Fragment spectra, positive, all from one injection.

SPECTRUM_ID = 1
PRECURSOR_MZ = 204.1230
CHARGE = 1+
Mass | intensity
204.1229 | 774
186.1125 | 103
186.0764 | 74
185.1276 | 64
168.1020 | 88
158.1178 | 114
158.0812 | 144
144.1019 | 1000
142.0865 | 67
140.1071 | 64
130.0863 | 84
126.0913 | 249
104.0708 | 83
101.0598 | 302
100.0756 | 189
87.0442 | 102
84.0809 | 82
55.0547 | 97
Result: The ion is C9H18NO4+. Estimated probability 1.00. Retention 22 s.
Fragment ions: 55.0547 = C4H7+; 84.0809 = C5H10N+; 87.0442 = C4H7O2+; 100.0756 = C5H10NO+; 101.0598 = C5H9O2+; 104.0708 = C4H10NO2+; 126.0913 = C7H12NO+; 130.0863 = C6H12NO2+; 140.1071 = C8H14NO+; 142.0865 = C7H12NO2+; 144.1019 = C7H14NO2+; 158.0812 = C7H12NO3+; 158.1178 = C8H16NO2+; 168.1020 = C9H14NO2+; 186.1125 = C9H16NO3+; 204.1229 = C9H18NO4+ precursor

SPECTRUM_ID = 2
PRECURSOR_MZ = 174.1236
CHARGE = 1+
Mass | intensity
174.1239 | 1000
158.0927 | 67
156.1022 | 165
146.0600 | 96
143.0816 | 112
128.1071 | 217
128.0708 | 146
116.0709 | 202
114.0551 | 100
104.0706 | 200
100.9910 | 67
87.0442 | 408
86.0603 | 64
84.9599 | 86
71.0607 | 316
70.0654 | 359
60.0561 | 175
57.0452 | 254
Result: C7H16N3O2+; most likely C7H15N3O2 as [M+H]+. No structure assigned. Class: Carboxylic acids and derivatives. Estimated probability 0.91. Retention 24 s.
Fragment ions: 57.0452 = C2H5N2+; 70.0654 = C4H8N+; 71.0607 = C3H7N2+; 86.0603 = C4H8NO+; 87.0442 = C4H7O2+; 104.0706 = C4H10NO2+; 114.0551 = C5H8NO2+; 116.0709 = C5H10NO2+; 128.0708 = C6H10NO2+; 143.0816 = C6H11N2O2+; 158.0927 = C6H12N3O2+; 174.1239 = C7H16N3O2+ precursor
Candidates for C7H15N3O2 [M+H]+, with the chance of each: CN=C(NC)NCCCC(=O)O (in silico), p=21%; something else, p=79%

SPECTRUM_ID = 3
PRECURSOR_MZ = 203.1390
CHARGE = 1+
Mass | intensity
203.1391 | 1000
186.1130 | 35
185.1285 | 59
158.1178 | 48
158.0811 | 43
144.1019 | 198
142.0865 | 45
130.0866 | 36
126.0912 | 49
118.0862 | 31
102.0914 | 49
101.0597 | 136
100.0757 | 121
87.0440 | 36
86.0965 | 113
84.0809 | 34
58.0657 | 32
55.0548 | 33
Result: The ion is C9H19N2O3+. Estimated probability 0.99. Retention 23 s.
Fragment ions: 55.0548 = C4H7+; 58.0657 = C3H8N+; 84.0809 = C5H10N+; 86.0965 = C5H12N+; 87.0440 = C4H7O2+; 100.0757 = C5H10NO+; 101.0597 = C5H9O2+; 102.0914 = C5H12NO+; 118.0862 = C5H12NO2+; 126.0912 = C7H12NO+; 130.0866 = C6H12NO2+; 142.0865 = C7H12NO2+; 144.1019 = C7H14NO2+; 158.0811 = C7H12NO3+; 158.1178 = C8H16NO2+; 185.1285 = C9H17N2O2+; 186.1130 = C9H16NO3+; 203.1391 = C9H19N2O3+ precursor

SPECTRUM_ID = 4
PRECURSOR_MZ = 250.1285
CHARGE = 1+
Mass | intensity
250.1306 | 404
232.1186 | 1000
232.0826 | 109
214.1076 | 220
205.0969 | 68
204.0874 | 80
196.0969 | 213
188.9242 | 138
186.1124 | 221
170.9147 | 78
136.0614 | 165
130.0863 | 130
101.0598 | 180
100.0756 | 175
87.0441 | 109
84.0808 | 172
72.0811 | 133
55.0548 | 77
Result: C10H20NO6+; most likely C10H19NO6 as [M+H]+. No structure assigned. Estimated probability 0.89. Retention 21 s.
Fragment ions: 55.0548 = C4H7+; 72.0811 = C4H10N+; 84.0808 = C5H10N+; 87.0441 = C4H7O2+; 100.0756 = C5H10NO+; 101.0598 = C5H9O2+; 130.0863 = C6H12NO2+; 136.0614 = C4H10NO4+; 186.1124 = C9H16NO3+; 196.0969 = C10H14NO3+; 204.0874 = C8H14NO5+; 214.1076 = C10H16NO4+; 232.1186 = C10H18NO5+; 250.1306 = C10H20NO6+ precursor
Candidates for C10H19NO6 [M+H]+, with the chance of each: CC(C)C(NCC1(O)OCC(O)C1O)C(=O)O (in silico), p=12%; CC(C)C(NCC(=O)C(O)C(O)CO)C(=O)O, p=8%; something else, p=80%

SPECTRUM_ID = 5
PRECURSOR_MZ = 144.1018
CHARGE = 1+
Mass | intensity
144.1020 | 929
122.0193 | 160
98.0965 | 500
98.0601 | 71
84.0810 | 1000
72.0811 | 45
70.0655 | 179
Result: The ion is C7H14NO2+. Estimated probability 1.00. Retention 21 s.
Fragment ions: 70.0655 = C4H8N+; 72.0811 = C4H10N+; 84.0810 = C5H10N+; 98.0601 = C5H8NO+; 98.0965 = C6H12N+; 144.1020 = C7H14NO2+ precursor

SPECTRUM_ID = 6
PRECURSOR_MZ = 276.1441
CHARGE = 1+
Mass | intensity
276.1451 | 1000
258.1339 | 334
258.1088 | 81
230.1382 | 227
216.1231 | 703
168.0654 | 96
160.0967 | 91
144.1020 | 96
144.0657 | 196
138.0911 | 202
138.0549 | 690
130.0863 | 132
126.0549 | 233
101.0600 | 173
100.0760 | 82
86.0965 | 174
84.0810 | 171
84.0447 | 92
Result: The ion is C12H22NO6+. Estimated probability 1.00. Retention 23 s.
Fragment ions: 84.0447 = C4H6NO+; 84.0810 = C5H10N+; 86.0965 = C5H12N+; 100.0760 = C5H10NO+; 101.0600 = C5H9O2+; 126.0549 = C6H8NO2+; 130.0863 = C6H12NO2+; 138.0549 = C7H8NO2+; 138.0911 = C8H12NO+; 144.0657 = C6H10NO3+; 144.1020 = C7H14NO2+; 160.0967 = C7H14NO3+; 216.1231 = C10H18NO4+; 230.1382 = C11H20NO4+; 258.1339 = C12H20NO5+; 276.1451 = C12H22NO6+ precursor
Candidates for C12H23NO7 [M+H-H2O]+, with the chance of each: CC(C)CC(NC(C=O)C(O)C(O)C(O)CO)C(=O)O, p=24%; CC(C)CC(NCC(=O)C(O)C(O)C(O)CO)C(=O)O, p=6%; something else, p=70%

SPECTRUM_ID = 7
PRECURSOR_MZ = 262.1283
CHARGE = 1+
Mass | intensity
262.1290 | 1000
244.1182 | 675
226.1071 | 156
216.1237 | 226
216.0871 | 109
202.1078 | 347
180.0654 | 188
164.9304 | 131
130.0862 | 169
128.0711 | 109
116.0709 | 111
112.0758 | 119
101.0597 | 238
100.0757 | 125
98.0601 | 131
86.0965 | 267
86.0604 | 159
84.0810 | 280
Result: C11H20NO6+; most likely C11H19NO6 as [M+H]+. No structure assigned. Estimated probability 0.75. Retention 21 s.
Fragment ions: 84.0810 = C5H10N+; 86.0604 = C4H8NO+; 86.0965 = C5H12N+; 98.0601 = C5H8NO+; 100.0757 = C5H10NO+; 101.0597 = C5H9O2+; 112.0758 = C6H10NO+; 116.0709 = C5H10NO2+; 128.0711 = C6H10NO2+; 130.0862 = C6H12NO2+; 180.0654 = C9H10NO3+; 202.1078 = C9H16NO4+; 216.0871 = C9H14NO5+; 216.1237 = C10H18NO4+; 226.1071 = C11H16NO4+; 244.1182 = C11H18NO5+; 262.1290 = C11H20NO6+ precursor

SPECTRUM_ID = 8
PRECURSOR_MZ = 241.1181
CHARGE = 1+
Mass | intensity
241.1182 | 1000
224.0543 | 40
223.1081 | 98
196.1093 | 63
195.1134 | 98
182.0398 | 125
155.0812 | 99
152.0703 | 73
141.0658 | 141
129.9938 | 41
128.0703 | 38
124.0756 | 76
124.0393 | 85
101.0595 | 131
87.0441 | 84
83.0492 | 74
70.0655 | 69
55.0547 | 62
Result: The ion is C11H17N2O4+. Estimated probability 0.97. Retention 24 s.
Fragment ions: 55.0547 = C4H7+; 70.0655 = C4H8N+; 83.0492 = C5H7O+; 87.0441 = C4H7O2+; 101.0595 = C5H9O2+; 124.0393 = C6H6NO2+; 124.0756 = C7H10NO+; 128.0703 = C6H10NO2+; 141.0658 = C6H9N2O2+; 152.0703 = C8H10NO2+; 155.0812 = C7H11N2O2+; 195.1134 = C10H15N2O2+; 223.1081 = C11H15N2O3+; 241.1182 = C11H17N2O4+ precursor

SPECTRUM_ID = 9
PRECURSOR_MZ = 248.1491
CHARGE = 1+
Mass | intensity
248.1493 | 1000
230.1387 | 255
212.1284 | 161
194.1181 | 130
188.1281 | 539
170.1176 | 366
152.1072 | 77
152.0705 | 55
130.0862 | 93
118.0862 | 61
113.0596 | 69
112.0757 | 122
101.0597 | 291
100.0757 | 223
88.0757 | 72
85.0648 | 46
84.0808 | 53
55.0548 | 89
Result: C11H22NO5+; most likely C11H21NO5 as [M+H]+. No structure assigned. Estimated probability 0.99. Retention 23 s.
Fragment ions: 55.0548 = C4H7+; 84.0808 = C5H10N+; 85.0648 = C5H9O+; 88.0757 = C4H10NO+; 100.0757 = C5H10NO+; 101.0597 = C5H9O2+; 112.0757 = C6H10NO+; 113.0596 = C6H9O2+; 118.0862 = C5H12NO2+; 130.0862 = C6H12NO2+; 152.0705 = C8H10NO2+; 152.1072 = C9H14NO+; 170.1176 = C9H16NO2+; 188.1281 = C9H18NO3+; 194.1181 = C11H16NO2+; 212.1284 = C11H18NO3+; 230.1387 = C11H20NO4+; 248.1493 = C11H22NO5+ precursor

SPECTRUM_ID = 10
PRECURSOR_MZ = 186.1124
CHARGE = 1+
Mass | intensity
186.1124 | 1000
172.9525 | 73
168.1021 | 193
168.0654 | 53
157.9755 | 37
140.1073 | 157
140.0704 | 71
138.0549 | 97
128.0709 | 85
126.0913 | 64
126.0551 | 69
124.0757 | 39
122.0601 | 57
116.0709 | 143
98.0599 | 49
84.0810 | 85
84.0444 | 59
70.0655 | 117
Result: The ion is C9H16NO3+. Estimated probability 1.00. Retention 20 s.
Fragment ions: 70.0655 = C4H8N+; 84.0444 = C4H6NO+; 84.0810 = C5H10N+; 98.0599 = C5H8NO+; 116.0709 = C5H10NO2+; 122.0601 = C7H8NO+; 124.0757 = C7H10NO+; 126.0551 = C6H8NO2+; 126.0913 = C7H12NO+; 128.0709 = C6H10NO2+; 138.0549 = C7H8NO2+; 140.0704 = C7H10NO2+; 140.1073 = C8H14NO+; 168.1021 = C9H14NO2+; 186.1124 = C9H16NO3+ precursor

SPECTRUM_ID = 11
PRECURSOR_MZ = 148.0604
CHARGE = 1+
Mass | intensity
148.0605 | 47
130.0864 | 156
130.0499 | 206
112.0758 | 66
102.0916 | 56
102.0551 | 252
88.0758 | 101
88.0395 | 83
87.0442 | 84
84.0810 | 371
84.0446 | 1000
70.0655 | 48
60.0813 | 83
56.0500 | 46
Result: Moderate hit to glutamic acid, NC(CCC(=O)O)C(=O)O; C5H9NO4 as [M+H]+. The formula is firmer than the structure. Retention 16 s.
Fragment ions: 56.0500 = C3H6N+; 84.0446 = C4H6NO+; 102.0551 = C4H8NO2+; 130.0499 = C5H8NO3+; 148.0605 = C5H10NO4+ precursor

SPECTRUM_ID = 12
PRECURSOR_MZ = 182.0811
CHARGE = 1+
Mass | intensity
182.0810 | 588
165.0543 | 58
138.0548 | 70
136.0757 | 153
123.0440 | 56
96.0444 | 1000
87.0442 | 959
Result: The ion is C9H12NO3+. Estimated probability 1.00. Retention 20 s.
Fragment ions: 87.0442 = C4H7O2+; 96.0444 = C5H6NO+; 123.0440 = C7H7O2+; 136.0757 = C8H10NO+; 138.0548 = C7H8NO2+; 165.0543 = C9H9O3+; 182.0810 = C9H12NO3+ precursor
Candidates for C9H11NO3 [M+H]+, with the chance of each: 4-(4-oxo-1-pyridinyl)butanoic acid, O=C(O)CCCn1ccc(=O)cc1, p=6%; 4-(2-oxo-1-pyridinyl)butanoic acid, O=C(O)CCCn1ccccc1=O, p=4%; O=C([O-])CCC[n+]1cccc(O)c1 (in silico), p=4%; something else, p=86%

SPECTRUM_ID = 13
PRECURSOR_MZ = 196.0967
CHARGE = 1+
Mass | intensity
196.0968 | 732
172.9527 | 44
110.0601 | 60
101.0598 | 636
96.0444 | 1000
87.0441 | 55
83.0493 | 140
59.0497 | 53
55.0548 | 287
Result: The ion is C10H14NO3+. Estimated probability 0.99. Retention 22 s.
Fragment ions: 55.0548 = C4H7+; 59.0497 = C3H7O+; 83.0493 = C5H7O+; 87.0441 = C4H7O2+; 96.0444 = C5H6NO+; 101.0598 = C5H9O2+; 110.0601 = C6H8NO+; 196.0968 = C10H14NO3+ precursor

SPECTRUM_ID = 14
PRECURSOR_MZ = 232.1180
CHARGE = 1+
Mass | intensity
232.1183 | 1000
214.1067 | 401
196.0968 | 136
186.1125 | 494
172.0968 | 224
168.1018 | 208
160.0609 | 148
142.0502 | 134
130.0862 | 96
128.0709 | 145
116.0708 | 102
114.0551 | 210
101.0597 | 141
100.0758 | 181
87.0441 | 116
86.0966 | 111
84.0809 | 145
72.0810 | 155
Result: The ion is C10H18NO5+. Class: Carboxylic acids and derivatives. Estimated probability 0.99. Retention 21 s.
Fragment ions: 72.0810 = C4H10N+; 84.0809 = C5H10N+; 86.0966 = C5H12N+; 87.0441 = C4H7O2+; 100.0758 = C5H10NO+; 101.0597 = C5H9O2+; 114.0551 = C5H8NO2+; 116.0708 = C5H10NO2+; 128.0709 = C6H10NO2+; 130.0862 = C6H12NO2+; 142.0502 = C6H8NO3+; 160.0609 = C6H10NO4+; 168.1018 = C9H14NO2+; 172.0968 = C8H14NO3+; 186.1125 = C9H16NO3+; 196.0968 = C10H14NO3+; 214.1067 = C10H16NO4+; 232.1183 = C10H18NO5+ precursor

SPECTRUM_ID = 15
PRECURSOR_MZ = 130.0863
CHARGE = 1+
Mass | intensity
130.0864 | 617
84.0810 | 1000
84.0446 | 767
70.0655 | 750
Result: The ion is C6H12NO2+. Class: Carboxylic acids and derivatives. Estimated probability 1.00. Retention 18 s.
Fragment ions: 70.0655 = C4H8N+; 84.0446 = C4H6NO+; 84.0810 = C5H10N+; 130.0864 = C6H12NO2+ precursor

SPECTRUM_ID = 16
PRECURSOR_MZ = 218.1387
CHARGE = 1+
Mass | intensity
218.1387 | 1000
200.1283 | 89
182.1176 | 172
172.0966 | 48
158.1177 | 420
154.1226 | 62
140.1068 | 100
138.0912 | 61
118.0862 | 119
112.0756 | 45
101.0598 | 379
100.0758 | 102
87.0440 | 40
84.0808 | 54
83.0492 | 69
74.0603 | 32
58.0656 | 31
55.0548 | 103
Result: The ion is C10H20NO4+. Estimated probability 1.00. Retention 24 s.
Fragment ions: 55.0548 = C4H7+; 58.0656 = C3H8N+; 74.0603 = C3H8NO+; 83.0492 = C5H7O+; 84.0808 = C5H10N+; 87.0440 = C4H7O2+; 100.0758 = C5H10NO+; 101.0598 = C5H9O2+; 112.0756 = C6H10NO+; 118.0862 = C5H12NO2+; 138.0912 = C8H12NO+; 140.1068 = C8H14NO+; 154.1226 = C9H16NO+; 158.1177 = C8H16NO2+; 172.0966 = C8H14NO3+; 182.1176 = C10H16NO2+; 200.1283 = C10H18NO3+; 218.1387 = C10H20NO4+ precursor

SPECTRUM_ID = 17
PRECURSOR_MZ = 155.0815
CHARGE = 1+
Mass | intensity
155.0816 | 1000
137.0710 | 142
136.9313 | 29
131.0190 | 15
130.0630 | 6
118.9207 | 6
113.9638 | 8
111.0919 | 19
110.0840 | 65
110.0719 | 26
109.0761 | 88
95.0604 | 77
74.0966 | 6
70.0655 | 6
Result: C7H11N2O2+; most likely C7H10N2O2 as [M+H]+. No structure assigned. Estimated probability 0.94. Retention 18 s.
Fragment ions: 70.0655 = C4H8N+; 95.0604 = C5H7N2+; 109.0761 = C6H9N2+; 111.0919 = C6H11N2+; 137.0710 = C7H9N2O+; 155.0816 = C7H11N2O2+ precursor
Candidates for C7H10N2O2 [M+H]+, with the chance of each: 3-(1-methylimidazol-4-yl)propanoic acid, Cn1cnc(CCC(=O)O)c1, p=10%; something else, p=90%

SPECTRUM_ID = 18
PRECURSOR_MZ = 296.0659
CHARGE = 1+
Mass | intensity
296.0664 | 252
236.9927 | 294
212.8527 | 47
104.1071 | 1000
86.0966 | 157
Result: Best structure, with high confidence: Glycero-3-phosphocholine, C[N+](C)(C)CCOP(=O)([O-])OCC(O)CO (C8H20NO6P, [M+K]+). Class: Glycerophospholipids. Estimated probability 0.95. Retention 16 s.
Fragment ions: 86.0966 = C5H12N+; 104.1071 = C5H14NO+ choline; 236.9927 = C5H11KO6P+ (*CCOP(=O)([O-])OCC(O)CO); 296.0664 = C8H20KNO6P+ precursor
Candidates for C8H20NO6P [M+K]+, with the chance of each: Glycero-3-phosphocholine, C[N+](C)(C)CCOP(=O)([O-])OCC(O)CO, p=95%; something else, p=5%

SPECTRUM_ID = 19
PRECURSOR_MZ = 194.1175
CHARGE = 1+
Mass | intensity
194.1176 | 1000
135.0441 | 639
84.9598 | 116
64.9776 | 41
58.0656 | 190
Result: The ion is C11H16NO2+. Estimated probability 1.00. Retention 3 s.
Fragment ions: 58.0656 = C3H8N+; 135.0441 = C8H7O2+; 194.1176 = C11H16NO2+ precursor
Candidates for C11H16NO2 [M]+, with the chance of each: (4-carboxyphenyl)methyl-trimethylazanium, C[N+](C)(C)Cc1ccc(C(=O)O)cc1, p=32%; (3-carboxyphenyl)methyl-trimethylazanium, C[N+](C)(C)Cc1cccc(C(=O)O)c1, p=5%; something else, p=63%

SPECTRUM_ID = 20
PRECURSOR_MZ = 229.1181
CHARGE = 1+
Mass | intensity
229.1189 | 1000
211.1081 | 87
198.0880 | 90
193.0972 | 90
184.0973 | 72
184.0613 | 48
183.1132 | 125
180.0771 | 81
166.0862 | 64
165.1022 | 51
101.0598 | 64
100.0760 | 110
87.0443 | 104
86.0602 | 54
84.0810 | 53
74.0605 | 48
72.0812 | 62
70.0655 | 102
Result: Tentative composition C10H17N2O4+. Estimated probability 0.66. Retention 24 s.
Fragment ions: 70.0655 = C4H8N+; 72.0812 = C4H10N+; 74.0605 = C3H8NO+; 84.0810 = C5H10N+; 86.0602 = C4H8NO+; 87.0443 = C4H7O2+; 100.0760 = C5H10NO+; 101.0598 = C5H9O2+; 165.1022 = C9H13N2O+; 166.0862 = C9H12NO2+; 183.1132 = C9H15N2O2+; 184.0613 = C8H10NO4+; 184.0973 = C9H14NO3+; 193.0972 = C10H13N2O2+; 211.1081 = C10H15N2O3+; 229.1189 = C10H17N2O4+ precursor

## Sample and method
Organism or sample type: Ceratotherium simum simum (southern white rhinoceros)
Mass spectrometer: Q Exactive
Preparation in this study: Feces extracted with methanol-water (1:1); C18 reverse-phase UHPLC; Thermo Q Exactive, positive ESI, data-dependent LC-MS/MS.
Setting: zoo
Method: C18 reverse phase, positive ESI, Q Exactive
Material: feces
Sex: female
Extract: methanol-water (1:1)
Latitude and longitude as deposited: 32.88 N, 117.23 W
Health: healthy
Study: SD Zoo - Rhino fecal samples 2019
